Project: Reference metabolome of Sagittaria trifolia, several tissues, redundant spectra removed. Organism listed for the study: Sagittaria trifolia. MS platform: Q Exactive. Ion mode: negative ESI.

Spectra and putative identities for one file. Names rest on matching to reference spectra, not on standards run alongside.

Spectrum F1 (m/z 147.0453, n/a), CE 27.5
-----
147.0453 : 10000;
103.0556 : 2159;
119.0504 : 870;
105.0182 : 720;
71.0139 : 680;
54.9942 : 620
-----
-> Ion formula C9H7O2-; adduct and structure open.
Peak formulas, by exact mass: 147.0453 C9H7O2- (precursor) | 119.0504 C8H7O- | 103.0556 C8H7- | 71.0139 C3H3O2-

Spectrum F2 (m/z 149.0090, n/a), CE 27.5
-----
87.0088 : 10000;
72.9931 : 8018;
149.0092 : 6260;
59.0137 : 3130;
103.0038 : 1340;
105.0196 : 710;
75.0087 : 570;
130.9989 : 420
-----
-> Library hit: Tartaric acid; C4H6O6; [M-H]-; O=C(O)C(O)C(O)C(=O)O. Class: Organic oxygen compounds / Organooxygen compounds.
Peak formulas, by exact mass: 149.0092 C4H5O6- (precursor) | 130.9989 C4H3O5- | 105.0196 C3H5O4- | 103.0038 C3H3O4- | 87.0088 C3H3O3- | 75.0087 C2H3O3- | 72.9931 C2HO3- | 59.0137 C2H3O2- acetate or sugar cross-ring ion

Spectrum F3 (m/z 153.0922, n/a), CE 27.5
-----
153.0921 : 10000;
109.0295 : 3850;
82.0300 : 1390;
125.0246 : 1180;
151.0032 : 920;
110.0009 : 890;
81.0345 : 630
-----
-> Ion formula C9H13O2-; adduct and structure open.
Peak formulas, by exact mass: 153.0921 C9H13O2- (precursor) | 109.0295 C6H5O2- | 81.0345 C5H5O-

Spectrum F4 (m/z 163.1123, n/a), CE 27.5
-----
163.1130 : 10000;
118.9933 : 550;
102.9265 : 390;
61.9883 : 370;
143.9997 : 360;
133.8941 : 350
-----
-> Unknown.

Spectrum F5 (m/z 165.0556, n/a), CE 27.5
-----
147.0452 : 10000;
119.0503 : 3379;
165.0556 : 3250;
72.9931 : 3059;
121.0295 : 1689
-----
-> 3-phenyllactic acid, C9H10O3, [M-H]-, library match (level 2). SMILES O=C(O)C(O)Cc1ccccc1 The spectrum does not separate it from Tropic acid (O=C(O)C(CO)c1ccccc1). Compound class: Phenylpropanoids and polyketides / Phenylpropanoic acids.
Peak formulas, by exact mass: 165.0556 C9H9O3- (precursor) | 147.0452 C9H7O2- | 119.0503 C8H7O- | 72.9931 C2HO3-

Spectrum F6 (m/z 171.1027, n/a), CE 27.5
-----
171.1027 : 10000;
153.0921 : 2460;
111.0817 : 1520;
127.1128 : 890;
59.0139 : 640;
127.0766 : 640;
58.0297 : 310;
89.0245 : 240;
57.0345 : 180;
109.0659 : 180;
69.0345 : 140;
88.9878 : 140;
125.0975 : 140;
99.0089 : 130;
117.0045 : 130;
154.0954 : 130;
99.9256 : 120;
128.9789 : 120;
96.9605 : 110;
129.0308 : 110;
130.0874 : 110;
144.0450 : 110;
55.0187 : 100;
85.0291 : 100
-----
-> Ion formula probably C9H15O3-.
Peak formulas, by exact mass: 171.1027 C9H15O3- (precursor) | 153.0921 C9H13O2- | 127.1128 C8H15O- | 127.0766 C7H11O2- | 125.0975 C8H13O- | 111.0817 C7H11O- | 109.0659 C7H9O- | 99.0089 C4H3O3- | 89.0245 C3H5O3- | 85.0291 C4H5O2- | 69.0345 C4H5O- | 59.0139 C2H3O2- | 57.0345 C3H5O- | 55.0187 C3H3O-

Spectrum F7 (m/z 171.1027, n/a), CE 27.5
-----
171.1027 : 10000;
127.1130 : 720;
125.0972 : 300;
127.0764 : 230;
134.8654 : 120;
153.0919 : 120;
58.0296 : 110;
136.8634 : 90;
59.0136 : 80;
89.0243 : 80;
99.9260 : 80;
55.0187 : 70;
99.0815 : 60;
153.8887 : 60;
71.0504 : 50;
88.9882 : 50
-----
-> Ion formula C9H15O3-; adduct and structure open.
Peak formulas, by exact mass: 171.1027 C9H15O3- (precursor) | 153.0919 C9H13O2- | 127.1130 C8H15O- | 127.0764 C7H11O2- | 125.0972 C8H13O- | 99.0815 C6H11O- | 89.0243 C3H5O3- | 71.0504 C4H7O- | 59.0136 C2H3O2- | 55.0187 C3H3O-

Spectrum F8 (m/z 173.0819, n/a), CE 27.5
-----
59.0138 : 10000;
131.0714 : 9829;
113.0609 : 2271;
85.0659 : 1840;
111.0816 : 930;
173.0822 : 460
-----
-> Ion formula C8H13O4-; adduct and structure open.
Peak formulas, by exact mass: 173.0822 C8H13O4- (precursor) | 131.0714 C6H11O3- | 113.0609 C6H9O2- | 111.0816 C7H11O- | 85.0659 C5H9O- | 59.0138 C2H3O2-

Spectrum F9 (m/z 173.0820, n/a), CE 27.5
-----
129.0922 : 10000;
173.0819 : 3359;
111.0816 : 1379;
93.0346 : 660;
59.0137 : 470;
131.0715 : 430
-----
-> C8H13O4-; most likely C8H14O4 as [M-H]-. No structure assigned.
Structure candidates for C8H14O4 [M-H]-, most likely first: 2-Propylglutaric acid, CCCC(CCC(=O)O)C(=O)O 14% | something else 86%
Peak formulas, by exact mass: 173.0819 C8H13O4- (precursor) | 131.0715 C6H11O3- | 129.0922 C7H13O2- | 111.0816 C7H11O- | 93.0346 C6H5O- | 59.0137 C2H3O2-

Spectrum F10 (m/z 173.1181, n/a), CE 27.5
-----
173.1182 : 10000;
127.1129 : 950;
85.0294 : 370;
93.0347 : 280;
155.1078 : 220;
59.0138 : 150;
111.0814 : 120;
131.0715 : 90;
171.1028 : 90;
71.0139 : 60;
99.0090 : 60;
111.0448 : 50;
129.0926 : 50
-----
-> Ion formula C9H17O3-; adduct and structure open.
Peak formulas, by exact mass: 173.1182 C9H17O3- (precursor) | 155.1078 C9H15O2- | 131.0715 C6H11O3- | 129.0926 C7H13O2- | 127.1129 C8H15O- | 111.0814 C7H11O- | 111.0448 C6H7O2- | 93.0347 C6H5O- | 85.0294 C4H5O2- | 71.0139 C3H3O2- | 59.0138 C2H3O2-

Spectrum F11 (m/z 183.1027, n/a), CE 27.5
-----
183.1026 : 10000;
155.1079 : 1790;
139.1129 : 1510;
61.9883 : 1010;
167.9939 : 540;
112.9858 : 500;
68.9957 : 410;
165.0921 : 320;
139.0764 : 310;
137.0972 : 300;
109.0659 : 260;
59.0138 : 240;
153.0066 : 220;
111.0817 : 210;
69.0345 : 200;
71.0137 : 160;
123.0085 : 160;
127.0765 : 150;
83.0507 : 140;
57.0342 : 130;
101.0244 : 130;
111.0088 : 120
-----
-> Ion formula C10H15O3-; adduct and structure open.
Peak formulas, by exact mass: 183.1026 C10H15O3- (precursor) | 165.0921 C10H13O2- | 155.1079 C9H15O2- | 139.1129 C9H15O- | 139.0764 C8H11O2- | 137.0972 C9H13O- | 127.0765 C7H11O2- | 111.0817 C7H11O- | 111.0088 C5H3O3- | 109.0659 C7H9O- | 101.0244 C4H5O3- | 83.0507 C5H7O- | 71.0137 C3H3O2- | 69.0345 C4H5O- | 59.0138 C2H3O2- | 57.0342 C3H5O-

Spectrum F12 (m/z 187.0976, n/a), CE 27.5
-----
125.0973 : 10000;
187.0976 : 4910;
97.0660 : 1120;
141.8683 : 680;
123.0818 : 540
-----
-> C9H15O4-; most likely C9H16O4 as [M-H]-. No structure assigned.
Structure candidates for C9H16O4 [M-H]-, most likely first: Azelaic acid, O=C(O)CCCCCCCC(=O)O 30% | something else 70%
Peak formulas, by exact mass: 187.0976 C9H15O4- (precursor) | 125.0973 C8H13O- | 123.0818 C8H11O- | 97.0660 C6H9O-

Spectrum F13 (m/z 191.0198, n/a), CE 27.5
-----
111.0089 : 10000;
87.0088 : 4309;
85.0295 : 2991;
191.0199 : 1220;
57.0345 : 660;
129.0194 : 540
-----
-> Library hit: Citric acid; C6H8O7; [M-H]-; O=C(O)CC(O)(CC(=O)O)C(=O)O. Class: Carboxylic acids and derivatives.
Peak formulas, by exact mass: 191.0199 C6H7O7- (precursor) | 129.0194 C5H5O4- | 111.0089 C5H3O3- | 87.0088 C3H3O3- | 85.0295 C4H5O2- | 57.0345 C3H5O-

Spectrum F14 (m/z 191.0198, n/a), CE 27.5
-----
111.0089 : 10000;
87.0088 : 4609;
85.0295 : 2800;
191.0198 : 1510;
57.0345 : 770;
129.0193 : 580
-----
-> [M-H]-, C6H8O7, O=C(O)CC(O)(CC(=O)O)C(=O)O, Citric acid [level 2]. (Organic acids and derivatives > Carboxylic acids and derivatives).
Peak formulas, by exact mass: 191.0198 C6H7O7- (precursor) | 129.0193 C5H5O4- | 111.0089 C5H3O3- | 87.0088 C3H3O3- | 85.0295 C4H5O2- | 57.0345 C3H5O-

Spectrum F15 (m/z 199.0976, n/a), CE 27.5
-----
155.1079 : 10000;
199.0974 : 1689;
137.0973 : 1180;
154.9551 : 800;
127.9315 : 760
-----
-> Ion formula C10H15O4-; adduct and structure open.
Peak formulas, by exact mass: 199.0974 C10H15O4- (precursor) | 155.1079 C9H15O2- | 137.0973 C9H13O-

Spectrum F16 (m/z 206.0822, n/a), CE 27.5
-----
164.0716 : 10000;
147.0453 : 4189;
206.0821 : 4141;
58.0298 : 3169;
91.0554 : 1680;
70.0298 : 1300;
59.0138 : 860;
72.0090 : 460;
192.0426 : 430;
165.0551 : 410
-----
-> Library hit: N-acetylphenylalanine; C11H13NO3; [M-H]-; CC(=O)NC(Cc1ccccc1)C(=O)O. (Carboxylic acids and derivatives).
Peak formulas, by exact mass: 206.0821 C11H12NO3- (precursor) | 164.0716 C9H10NO2- | 147.0453 C9H7O2- (piece *C(Cc1ccccc1)C(=O)O) | 91.0554 C7H7- (piece *Cc1ccccc1) | 72.0090 C2H2NO2- | 70.0298 C3H4NO- | 58.0298 C2H4NO-

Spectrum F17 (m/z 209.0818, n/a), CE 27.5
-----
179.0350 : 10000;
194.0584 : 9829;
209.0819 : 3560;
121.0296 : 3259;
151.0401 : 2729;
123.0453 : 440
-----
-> Ion formula C11H13O4-; adduct and structure open.
Peak formulas, by exact mass: 209.0819 C11H13O4- (precursor) | 194.0584 C10H10O4-• | 179.0350 C9H7O4- | 151.0401 C8H7O3- | 123.0453 C7H7O2- | 121.0296 C7H5O2-

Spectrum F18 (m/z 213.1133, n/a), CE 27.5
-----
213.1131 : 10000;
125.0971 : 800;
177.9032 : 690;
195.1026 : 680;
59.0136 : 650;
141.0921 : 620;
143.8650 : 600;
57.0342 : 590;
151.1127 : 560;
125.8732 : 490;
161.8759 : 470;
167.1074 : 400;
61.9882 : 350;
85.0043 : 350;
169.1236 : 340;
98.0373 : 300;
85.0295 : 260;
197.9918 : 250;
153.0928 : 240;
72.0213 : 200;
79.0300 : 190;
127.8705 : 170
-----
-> Ion formula C11H17O4-; adduct and structure open.
Peak formulas, by exact mass: 213.1131 C11H17O4- (precursor) | 195.1026 C11H15O3- | 169.1236 C10H17O2- | 167.1074 C10H15O2- | 153.0928 C9H13O2- | 151.1127 C10H15O- | 141.0921 C8H13O2- | 125.0971 C8H13O- | 85.0295 C4H5O2- | 59.0136 C2H3O2- | 57.0342 C3H5O-
